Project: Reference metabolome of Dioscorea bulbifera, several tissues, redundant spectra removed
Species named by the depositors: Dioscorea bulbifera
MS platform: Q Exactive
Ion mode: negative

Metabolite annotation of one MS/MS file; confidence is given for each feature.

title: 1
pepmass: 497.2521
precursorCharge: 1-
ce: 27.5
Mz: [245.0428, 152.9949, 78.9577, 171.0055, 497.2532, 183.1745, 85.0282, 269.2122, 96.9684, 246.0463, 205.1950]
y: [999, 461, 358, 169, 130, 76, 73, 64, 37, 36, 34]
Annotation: Fragment formulas: 245.0428 C6H14O8P-, 171.0055 C3H8O6P-, 152.9949 C3H6O5P-. Ion C22H42O10P-, likely [M-H]- of C22H43O10P; structure open.

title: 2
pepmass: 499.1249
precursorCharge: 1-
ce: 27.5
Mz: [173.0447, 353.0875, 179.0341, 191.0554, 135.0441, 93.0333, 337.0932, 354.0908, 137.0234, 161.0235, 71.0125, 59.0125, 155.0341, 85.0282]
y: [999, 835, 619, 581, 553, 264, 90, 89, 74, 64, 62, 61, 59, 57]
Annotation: Fragments: 353.0875 C16H17O9-, 179.0341 C9H7O4-, 173.0447 C7H9O5-. Ion C25H23O11-, likely [M-H]- of C25H24O11; structure open. Likely class: Organooxygen compounds.
Ranked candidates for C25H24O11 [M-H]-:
- O=C(C=Cc1ccc(O)c(O)c1)OC1CC(O)(C(=O)O)CC(O)C1OC(=O)C=Cc1ccc(O)cc1 0.04
- O=C(C=Cc1cccc(O)c1)OC1CC(O)(C(=O)O)CC(O)C1OC(=O)C=Cc1ccc(O)c(O)c1 0.04
- O=C(C=Cc1ccc(O)cc1)OC1CC(O)(C(=O)O)CC(O)C1OC(=O)C=Cc1ccc(O)c(O)c1 (in silico) 0.04
- O=C(C=Cc1ccc(O)cc1)OC1CC(O)(C(=O)O)CC(OC(=O)C=Cc2ccc(O)c(O)c2)C1O 0.04
- none of these 0.84

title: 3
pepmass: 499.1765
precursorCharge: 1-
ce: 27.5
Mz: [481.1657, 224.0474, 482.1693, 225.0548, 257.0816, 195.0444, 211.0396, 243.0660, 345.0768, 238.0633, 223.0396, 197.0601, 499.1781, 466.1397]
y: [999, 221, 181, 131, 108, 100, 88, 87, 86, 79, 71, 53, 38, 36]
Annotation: Main product ions: 481.1657 C30H25O6-, 257.0816 C15H13O4-, 225.0548 C14H9O3-. Ion formula probably C30H27O7-.

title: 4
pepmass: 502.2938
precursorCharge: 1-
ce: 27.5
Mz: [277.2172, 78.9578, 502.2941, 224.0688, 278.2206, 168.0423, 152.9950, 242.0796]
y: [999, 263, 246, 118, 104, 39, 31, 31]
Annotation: Assigned ions: 277.2172 C18H29O2-, 224.0688 C7H15NO5P-. Ion C25H45NO7P-, likely [M-H]- of C25H46NO7P; structure open.
Ranked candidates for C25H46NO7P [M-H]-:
- CCC=CCC=CCC=CCCCCCCCC(=O)OCC(O)COP(=O)(O)OCCN(C)C 0.43
- none of these 0.57

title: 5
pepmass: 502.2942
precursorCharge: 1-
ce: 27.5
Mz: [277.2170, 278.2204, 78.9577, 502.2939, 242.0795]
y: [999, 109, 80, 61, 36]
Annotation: Ion C25H45NO7P-, likely [M-H]- of C25H46NO7P; structure open.
Ranked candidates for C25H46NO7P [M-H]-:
- CCC=CCC=CCC=CCCCCCCCC(=O)OCC(O)COP(=O)(O)OCCN(C)C 0.43
- none of these 0.57

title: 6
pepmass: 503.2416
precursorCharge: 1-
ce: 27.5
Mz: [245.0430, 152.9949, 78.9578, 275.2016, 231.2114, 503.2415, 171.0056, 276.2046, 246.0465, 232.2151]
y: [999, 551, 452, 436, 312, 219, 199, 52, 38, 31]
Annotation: Main product ions: 275.2016 C18H27O2-, 245.0430 C6H14O8P-, 231.2114 C17H27-, 152.9949 C3H6O5P-. LPG 18:4, C24H41O9P, [M-H]-; lysophosphatidylglycerol by its class-specific fragments.

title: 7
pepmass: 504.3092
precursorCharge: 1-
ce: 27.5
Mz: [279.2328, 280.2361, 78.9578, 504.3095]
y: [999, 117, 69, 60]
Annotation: Ion C25H47NO7P-, likely [M-H]- of C25H48NO7P; structure open.
Ranked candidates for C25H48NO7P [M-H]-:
- CCCCCC=CCC=CCCCCCCCC(=O)OCC(O)COP(=O)(O)OCCN(C)C (in silico) 0.13
- CCCCCC=CCC=CCCCCCCCC(=O)OC(CO)COP(=O)(O)OCCN(C)C 0.13
- none of these 0.74

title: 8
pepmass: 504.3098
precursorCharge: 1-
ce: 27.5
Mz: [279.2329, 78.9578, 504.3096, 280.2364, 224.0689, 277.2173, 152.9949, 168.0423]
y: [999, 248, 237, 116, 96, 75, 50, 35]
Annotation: Fragments: 279.2329 C18H31O2-, 277.2173 C18H29O2-, 224.0689 C7H15NO5P-, 152.9949 C3H6O5P-. Ion C25H47NO7P-, likely [M-H]- of C25H48NO7P; structure open.
Ranked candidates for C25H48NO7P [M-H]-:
- CCCCCC=CCC=CCCCCCCCC(=O)OCC(O)COP(=O)(O)OCCN(C)C (in silico) 0.13
- CCCCCC=CCC=CCCCCCCCC(=O)OC(CO)COP(=O)(O)OCCN(C)C 0.13
- none of these 0.74

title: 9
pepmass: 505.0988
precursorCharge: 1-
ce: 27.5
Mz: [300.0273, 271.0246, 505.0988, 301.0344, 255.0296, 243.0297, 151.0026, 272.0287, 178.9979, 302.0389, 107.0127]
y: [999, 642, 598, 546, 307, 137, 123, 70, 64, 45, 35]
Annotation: Fragments: 301.0344 C15H9O7-, 243.0297 C13H7O5-. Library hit: Quercetin-3-O-glucosyl-6''-acetate; C23H22O13; [M-H]-; CC(=O)OCC1OC(Oc2c(-c3ccc(O)c(O)c3)oc3cc(O)cc(O)c3c2=O)C(O)C(O)C1O. Isomers are not excluded.

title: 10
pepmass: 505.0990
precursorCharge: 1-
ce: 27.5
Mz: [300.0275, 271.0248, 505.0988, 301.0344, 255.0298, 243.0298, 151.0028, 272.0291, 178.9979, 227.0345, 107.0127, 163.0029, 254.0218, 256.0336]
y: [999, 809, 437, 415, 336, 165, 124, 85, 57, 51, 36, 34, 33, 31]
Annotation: Peaks explained: 301.0344 C15H9O7-, 243.0298 C13H7O5-, 227.0345 C13H7O4-. Level 2: Quercetin-3-O-glucosyl-6''-acetate | C23H22O13 | [M-H]- | CC(=O)OCC1OC(Oc2c(-c3ccc(O)c(O)c3)oc3cc(O)cc(O)c3c2=O)C(O)C(O)C1O Isomers are not excluded.

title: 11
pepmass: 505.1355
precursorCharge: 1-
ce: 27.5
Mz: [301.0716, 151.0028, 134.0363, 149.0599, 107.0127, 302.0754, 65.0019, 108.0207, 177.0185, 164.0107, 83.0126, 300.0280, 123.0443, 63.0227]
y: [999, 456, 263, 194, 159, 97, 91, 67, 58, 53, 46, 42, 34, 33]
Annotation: Fragments: 301.0716 C16H13O6-, 177.0185 C9H5O4-, 149.0599 C9H9O2-. Ion C24H25O12-, likely [M-H]- of C24H26O12; structure open. Likely class: Flavonoids.

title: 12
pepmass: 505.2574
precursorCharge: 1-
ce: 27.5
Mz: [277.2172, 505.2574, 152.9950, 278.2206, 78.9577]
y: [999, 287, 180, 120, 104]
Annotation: Peaks explained: 277.2172 C18H29O2-, 152.9950 C3H6O5P-. lysophosphatidylglycerol; LPG 18:3; C24H43O9P; [M-H]-.

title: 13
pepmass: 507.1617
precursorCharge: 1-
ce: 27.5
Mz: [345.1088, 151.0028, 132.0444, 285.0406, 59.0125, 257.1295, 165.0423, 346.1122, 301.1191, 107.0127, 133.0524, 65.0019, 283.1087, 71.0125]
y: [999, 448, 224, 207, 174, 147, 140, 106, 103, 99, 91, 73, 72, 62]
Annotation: Main product ions: 345.1088 C17H17N2O6-, 285.0406 C15H9O6-, 257.1295 C15H17N2O2-, 132.0444 C8H6NO-. Ion C23H27N2O11-, likely [M-H]- of C23H28N2O11; structure open.

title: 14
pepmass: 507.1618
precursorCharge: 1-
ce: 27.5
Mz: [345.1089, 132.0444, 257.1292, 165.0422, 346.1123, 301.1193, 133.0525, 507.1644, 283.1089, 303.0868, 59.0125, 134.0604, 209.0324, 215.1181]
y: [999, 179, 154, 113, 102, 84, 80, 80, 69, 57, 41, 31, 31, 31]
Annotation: Fragments: 345.1089 C17H17N2O6-, 301.1193 C16H17N2O4-, 257.1292 C15H17N2O2-, 132.0444 C8H6NO-. Ion C23H27N2O11-, likely [M-H]- of C23H28N2O11; structure open.

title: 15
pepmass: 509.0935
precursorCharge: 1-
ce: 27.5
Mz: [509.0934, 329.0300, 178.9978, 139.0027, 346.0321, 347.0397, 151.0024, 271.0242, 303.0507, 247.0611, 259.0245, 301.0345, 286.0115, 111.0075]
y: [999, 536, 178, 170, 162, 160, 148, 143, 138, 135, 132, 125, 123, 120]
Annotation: Fragment formulas: 347.0397 C16H11O9-, 329.0300 C16H9O8-, 303.0507 C15H11O7-. Ion C22H21O14-, likely [M-H]- of C22H22O14; structure open.

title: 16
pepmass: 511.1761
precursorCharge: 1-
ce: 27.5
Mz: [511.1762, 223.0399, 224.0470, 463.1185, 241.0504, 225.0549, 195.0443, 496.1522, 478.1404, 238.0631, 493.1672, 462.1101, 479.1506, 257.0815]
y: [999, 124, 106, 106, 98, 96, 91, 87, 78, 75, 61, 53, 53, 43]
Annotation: Fragment formulas: 463.1185 C29H19O6-, 241.0504 C14H9O4-. Ion C31H27O7-, likely [M-H]- of C31H28O7; structure open.

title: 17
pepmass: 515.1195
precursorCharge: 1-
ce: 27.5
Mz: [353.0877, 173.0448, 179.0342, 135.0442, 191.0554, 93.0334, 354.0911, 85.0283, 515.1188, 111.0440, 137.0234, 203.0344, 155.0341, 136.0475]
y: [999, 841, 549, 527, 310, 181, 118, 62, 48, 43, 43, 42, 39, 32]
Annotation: Neutral losses: C9H6O3 (a caffeoyl unit) to 353.0877. Neutral formula C25H24O12 ([M-H]-); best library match 3,4-di-O-caffeoylquinic acid, SMILES C1C(OC(=O)C=Cc2ccc(O)c(O)c2)C(OC(=O)C=Cc2ccc(O)c(O)c2)C(O)CC1(O)C(=O)O.

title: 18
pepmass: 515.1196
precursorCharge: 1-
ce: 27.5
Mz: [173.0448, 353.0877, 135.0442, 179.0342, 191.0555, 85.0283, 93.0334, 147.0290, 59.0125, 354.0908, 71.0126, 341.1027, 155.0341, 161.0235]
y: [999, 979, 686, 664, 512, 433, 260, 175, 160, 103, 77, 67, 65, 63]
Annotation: Neutral losses: C9H6O3 (a caffeoyl unit) to 353.0877. Diagnostic: 191.0555 quinate, 179.0342 caffeate. Neutral formula C25H24O12 ([M-H]-); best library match 3,4-di-O-caffeoylquinic acid, SMILES O=C(C=Cc1ccc(O)c(O)c1)OC1CC(O)(C(=O)O)CC(O)C1OC(=O)C=Cc1ccc(O)c(O)c1.

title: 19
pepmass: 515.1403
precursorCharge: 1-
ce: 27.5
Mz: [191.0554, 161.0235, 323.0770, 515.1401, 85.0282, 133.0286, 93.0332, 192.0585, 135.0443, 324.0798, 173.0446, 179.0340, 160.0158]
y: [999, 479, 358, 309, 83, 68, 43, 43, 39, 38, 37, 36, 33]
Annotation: Main product ions: 323.0770 C15H15O8-, 191.0554 C7H11O6-, 161.0235 C9H5O3-. The ion is C22H27O14-.

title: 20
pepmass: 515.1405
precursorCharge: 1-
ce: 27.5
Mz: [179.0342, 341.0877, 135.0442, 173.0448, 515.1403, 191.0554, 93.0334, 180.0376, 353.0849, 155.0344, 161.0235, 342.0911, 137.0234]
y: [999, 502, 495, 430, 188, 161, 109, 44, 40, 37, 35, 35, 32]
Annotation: Main product ions: 341.0877 C15H17O9-, 179.0342 C9H7O4-, 173.0448 C7H9O5-, 135.0442 C8H7O2-. The ion is C22H27O14-.

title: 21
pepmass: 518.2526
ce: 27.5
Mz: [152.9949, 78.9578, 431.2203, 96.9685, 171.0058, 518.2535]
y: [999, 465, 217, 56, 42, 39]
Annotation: Unknown.

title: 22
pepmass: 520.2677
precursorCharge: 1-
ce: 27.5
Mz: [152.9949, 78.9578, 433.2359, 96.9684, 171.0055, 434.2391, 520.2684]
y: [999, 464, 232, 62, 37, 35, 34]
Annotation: Main product ions: 433.2359 C21H38O7P-, 152.9949 C3H6O5P-. Ion C24H43NO9P-, likely [M-H]- of C24H44NO9P; structure open. Likely class: Glycerophospholipids.

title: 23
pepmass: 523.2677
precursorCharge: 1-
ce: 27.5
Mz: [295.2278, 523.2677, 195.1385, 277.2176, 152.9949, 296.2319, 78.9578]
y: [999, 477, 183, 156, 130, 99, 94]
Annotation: Main product ions: 295.2278 C18H31O3-, 277.2176 C18H29O2-, 195.1385 C12H19O2-, 152.9949 C3H6O5P-. Ion C24H44O10P-, likely [M-H]- of C24H45O10P; structure open.

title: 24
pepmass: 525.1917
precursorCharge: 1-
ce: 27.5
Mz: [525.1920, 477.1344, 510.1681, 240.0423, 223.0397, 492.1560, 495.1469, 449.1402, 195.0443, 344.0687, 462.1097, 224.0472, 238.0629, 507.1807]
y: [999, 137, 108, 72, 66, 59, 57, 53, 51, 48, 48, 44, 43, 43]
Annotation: Ion C32H29O7-, likely [M-H]- of C32H30O7; structure open.

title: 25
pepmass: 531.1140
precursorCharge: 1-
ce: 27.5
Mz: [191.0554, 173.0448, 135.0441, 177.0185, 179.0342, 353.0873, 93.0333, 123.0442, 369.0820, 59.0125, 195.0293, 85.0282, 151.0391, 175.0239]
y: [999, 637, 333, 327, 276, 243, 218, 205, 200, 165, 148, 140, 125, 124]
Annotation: Peaks explained: 191.0554 C7H11O6-, 173.0448 C7H9O5-, 135.0441 C8H7O2-. The ion is C25H23O13-.

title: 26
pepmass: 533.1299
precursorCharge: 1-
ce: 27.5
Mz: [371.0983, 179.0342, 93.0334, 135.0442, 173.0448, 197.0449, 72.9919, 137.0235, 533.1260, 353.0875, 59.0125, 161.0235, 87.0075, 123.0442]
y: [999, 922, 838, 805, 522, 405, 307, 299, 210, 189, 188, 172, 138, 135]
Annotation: Fragment formulas: 371.0983 C16H19O10-, 179.0342 C9H7O4-, 173.0448 C7H9O5-, 135.0442 C8H7O2-. Ion C25H25O13-, likely [M-H]- of C25H26O13; structure open.
Ranked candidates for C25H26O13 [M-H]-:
- COc1cc(C(=O)OC2CC(O)(C(=O)O)CC(O)C2OC(=O)C=Cc2ccc(O)c(O)c2)cc(OC)c1O 0.31
- COc1cc(C(=O)OC2C(O)CC(O)(C(=O)O)CC2OC(=O)C=Cc2ccc(O)c(O)c2)cc(OC)c1O 0.21
- COc1cc(C(=O)OC2CC(O)(C(=O)O)CC(OC(=O)C=Cc3ccc(O)c(O)c3)C2O)cc(OC)c1O 0.07
- none of these 0.41

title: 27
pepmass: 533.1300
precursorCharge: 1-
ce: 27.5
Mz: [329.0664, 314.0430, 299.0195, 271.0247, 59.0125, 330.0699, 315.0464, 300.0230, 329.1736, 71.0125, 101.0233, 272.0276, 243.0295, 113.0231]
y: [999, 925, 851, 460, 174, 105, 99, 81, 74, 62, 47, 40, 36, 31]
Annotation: Ion C25H25O13-, likely [M-H]- of C25H26O13; structure open.

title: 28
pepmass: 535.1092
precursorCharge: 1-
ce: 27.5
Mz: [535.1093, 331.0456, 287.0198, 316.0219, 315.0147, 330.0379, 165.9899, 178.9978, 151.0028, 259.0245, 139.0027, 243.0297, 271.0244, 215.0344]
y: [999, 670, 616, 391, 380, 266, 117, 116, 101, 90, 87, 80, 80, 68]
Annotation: Assigned ions: 331.0456 C16H11O8-, 259.0245 C13H7O6-, 243.0297 C13H7O5-, 215.0344 C12H7O4-. Ion C24H23O14-, likely [M-H]- of C24H24O14; structure open. Likely class: Flavonoids.

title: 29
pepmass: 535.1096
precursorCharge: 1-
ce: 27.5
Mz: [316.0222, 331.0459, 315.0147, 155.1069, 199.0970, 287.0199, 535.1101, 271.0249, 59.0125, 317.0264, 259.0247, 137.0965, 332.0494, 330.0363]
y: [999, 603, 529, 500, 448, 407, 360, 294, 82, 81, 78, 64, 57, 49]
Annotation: Assigned ions: 331.0459 C16H11O8-, 155.1069 C9H15O2-. Ion C24H23O14-, likely [M-H]- of C24H24O14; structure open.

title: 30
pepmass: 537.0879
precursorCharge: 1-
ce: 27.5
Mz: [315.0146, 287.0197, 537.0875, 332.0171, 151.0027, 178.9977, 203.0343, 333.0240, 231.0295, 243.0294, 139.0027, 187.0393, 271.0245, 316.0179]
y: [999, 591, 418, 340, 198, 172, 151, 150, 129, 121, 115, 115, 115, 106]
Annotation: Ion C23H21O15-, likely [M-H]- of C23H22O15; structure open. Likely class: Flavonoids.

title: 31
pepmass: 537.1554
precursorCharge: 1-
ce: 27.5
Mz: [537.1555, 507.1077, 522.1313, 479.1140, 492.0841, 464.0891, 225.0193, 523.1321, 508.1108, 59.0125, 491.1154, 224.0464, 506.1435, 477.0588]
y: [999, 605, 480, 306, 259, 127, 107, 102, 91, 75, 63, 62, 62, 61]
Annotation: Fragment formulas: 507.1077 C30H19O8-, 491.1154 C30H19O7-, 479.1140 C29H19O7-. Ion C32H25O8-, likely [M-H]- of C32H26O8; structure open.

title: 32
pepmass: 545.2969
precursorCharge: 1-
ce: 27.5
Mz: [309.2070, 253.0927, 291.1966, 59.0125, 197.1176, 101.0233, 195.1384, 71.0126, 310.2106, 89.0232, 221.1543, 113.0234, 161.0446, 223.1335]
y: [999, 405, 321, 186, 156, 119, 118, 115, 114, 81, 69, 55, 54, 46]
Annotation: Fragments: 309.2070 C18H29O4-, 291.1966 C18H27O3-, 253.0927 C9H17O8-. The ion is C27H45O11-.

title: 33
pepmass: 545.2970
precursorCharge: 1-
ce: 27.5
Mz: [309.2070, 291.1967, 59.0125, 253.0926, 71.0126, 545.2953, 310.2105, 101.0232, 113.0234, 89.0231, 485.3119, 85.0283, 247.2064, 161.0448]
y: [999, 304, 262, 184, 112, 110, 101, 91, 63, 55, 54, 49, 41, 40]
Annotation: Main product ions: 309.2070 C18H29O4-, 291.1967 C18H27O3-, 253.0926 C9H17O8-. Ion C27H45O11-, likely [M-H]- of C27H46O11; structure open.
